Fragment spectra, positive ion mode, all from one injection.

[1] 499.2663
70.065 (206) [C4H8N+] 72.081 (65) [C4H10N+] 110.071 (251) [C5H8N3+] 116.071 (40) [C5H10NO2+] 120.081 (220) [C8H10N+] 138.066 (34) 156.077 (933) [C6H10N3O2+] 166.061 (55) [C7H8N3O2+] 207.124 (46) [C10H15N4O+] 219.149 (196) [C13H19N2O+] 235.119 (999) [C11H15N4O2+] 236.122 (48) 247.144 (36) 253.129 (805) [C11H17N4O3+] 254.133 (39)
Ion formula C25H35N6O5+; adduct and structure open. Estimated probability 1.00. Eluted at 2.4 min.

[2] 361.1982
60.056 (234) 70.065 (691) [C4H8N+] 72.081 (172) [C4H10N+] 86.096 (904) [C5H12N+] 88.039 (151) [C3H6NO2+] 112.087 (233) [C5H10N3+] 140.082 (134) [C6H10N3O+] 157.109 (185) [C6H13N4O+] 158.092 (96) [C6H12N3O2+] 159.092 (80) [C10H11N2+] 175.119 (999) [C6H15N4O2+ loss of C11H10N2O] 185.056 (87) 185.165 (167) [C10H21N2O+ loss of C7H4N4O2] 188.071 (82) [C11H10NO2+ loss of C6H15N5O] 301.166 (108) [C16H21N4O2+ loss of CH4N2O] 302.149 (124) [C16H20N3O3+ loss of CH5N3] 344.172 (439) [C17H22N5O3+ loss of NH3] 361.198 (766) [C17H25N6O3+ precursor]
Likely formula C17H24N6O3 ([M+H]+, ion C17H25N6O3+). Estimated probability 0.93. Eluted at 2.4 min.
Ranked candidates for C17H24N6O3 [M+H]+: N=C(N)NCCCC(N)C(=O)NC(Cc1c[nH]c2ccccc12)C(=O)O 19%; something else 81%

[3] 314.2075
72.081 (665) [C4H10N+] 86.096 (438) [C5H12N+] 130.050 (184) [C5H8NO3+ loss of C10H20N2O] 185.165 (68) [C10H21N2O+ loss of C5H7NO3] 201.123 (999) [C9H17N2O3+ loss of C6H11NO] 202.127 (52) 243.134 (72) [C11H19N2O4+ loss of C4H9N] 314.207 (44) [C15H28N3O4+ precursor]
Ion formula C15H28N3O4+; adduct and structure open. Estimated probability 0.99. Eluted at 2.4 min.

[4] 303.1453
70.065 (999) [C4H8N+] 72.081 (410) [C4H10N+] 86.096 (895) [C5H12N+] 107.049 (168) [C7H7O+ loss of C8H12N4O2] 112.087 (327) [C5H10N3+ loss of C10H9NO3] 113.095 (117) 114.055 (232) [C5H8NO2+ loss of C10H11N3O] 114.103 (94) [C5H12N3+ loss of C10H7NO3] 115.087 (97) [C5H11N2O+ loss of C10H8N2O2] 138.066 (582) [C6H8N3O+ loss of C9H11NO2] 147.044 (120) [C9H7O2+ loss of C6H12N4O] 185.165 (421) 186.168 (92) 216.102 (91) [C13H14NO2+ loss of C2H5N3O] 244.097 (603) [C14H14NO3+ loss of CH5N3] 261.123 (182) [C14H17N2O3+ loss of CH2N2] 286.118 (324) [C15H16N3O3+ loss of NH3] 303.145 (745) [C15H19N4O3+ precursor]
Tentative composition C15H19N4O3+. Estimated probability 0.53. Eluted at 2.5 min.

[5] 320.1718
60.056 (33) 70.065 (140) [C4H8N+] 86.096 (49) [C5H12N+] 112.087 (56) [C5H10N3+] 114.055 (31) 115.087 (57) [C5H11N2O+] 136.076 (56) [C8H10NO+ loss of C7H12N4O2] 138.066 (208) [C6H8N3O+ loss of C9H14N2O2] 185.103 (92) [C7H13N4O2+ loss of C8H9NO] 233.129 (72) [C13H17N2O2+ loss of C2H5N3O] 244.097 (92) 260.139 (42) [C14H18N3O2+ loss of CH4N2O] 261.123 (535) [C14H17N2O3+ loss of CH5N3] 262.127 (42) 286.118 (76) 303.145 (999) [C15H19N4O3+ loss of NH3] 304.148 (77) 320.172 (288) [C15H22N5O3+ precursor]
Likely formula C15H21N5O3 ([M+H]+, ion C15H22N5O3+). Estimated probability 0.80. Eluted at 2.5 min.

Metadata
Organism listed for the study: Mammalia
MS platform: Q Exactive
Preparation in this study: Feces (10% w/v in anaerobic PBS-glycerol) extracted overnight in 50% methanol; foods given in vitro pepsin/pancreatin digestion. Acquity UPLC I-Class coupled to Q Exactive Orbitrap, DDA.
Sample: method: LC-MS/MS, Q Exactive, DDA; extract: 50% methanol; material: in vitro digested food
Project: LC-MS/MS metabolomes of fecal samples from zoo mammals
Keywords: Feces
